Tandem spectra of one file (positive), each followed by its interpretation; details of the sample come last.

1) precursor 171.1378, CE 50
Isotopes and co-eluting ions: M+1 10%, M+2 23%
{"peaks": [[57.0698, 100, "C4H9+ (loss of C6H10O2)"], [73.0283, 70, "C3H5O2+ (loss of C7H14)"], [171.1378, 63, "C10H19O2+ precursor"], [72.0445, 17], [145.8260, 14], [72.0923, 14]]}
What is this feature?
Composition C10H19O2+; not identified further. Confidence 1.00. tR 47 s.
Candidates for C10H18O2 [M+H]+, with the chance of each: heptyl prop-2-enoate, C=CC(=O)OCCCCCCC 0.15; something else 0.85

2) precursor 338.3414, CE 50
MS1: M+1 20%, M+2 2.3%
{"peaks": [[57.0698, 100, "C4H9+"], [55.0542, 90, "C4H7+"], [69.0698, 90, "C5H9+"], [83.0856, 63, "C6H11+"], [71.0855, 39, "C5H11+"], [97.1013, 37, "C7H13+"], [81.0698, 31, "C6H9+"], [95.0855, 28, "C7H11+"], [100.0759, 25, "C5H10NO+"], [97.0648, 22, "C6H9O+"]]}
Which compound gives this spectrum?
Likely formula C22H43NO ([M+H]+, ion C22H44NO+). Class: Fatty Acyls. Confidence 0.96. tR 47 s.

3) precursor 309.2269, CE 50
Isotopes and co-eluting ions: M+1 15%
{"peaks": [[59.0491, 100, "C3H7O+"], [97.0761, 10], [52.0030, 7], [95.9061, 7]]}
What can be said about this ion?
Composition C15H33O6+; not identified further. Confidence 0.94. tR 48 s.
Candidates for C15H32O6 [M+H]+, with the chance of each: PPG (5), CC(O)COC(C)COC(C)COC(C)COC(C)CO 0.30; something else 0.70

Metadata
Acquired on: Thermo Orbitrap Exploris 240
Sample: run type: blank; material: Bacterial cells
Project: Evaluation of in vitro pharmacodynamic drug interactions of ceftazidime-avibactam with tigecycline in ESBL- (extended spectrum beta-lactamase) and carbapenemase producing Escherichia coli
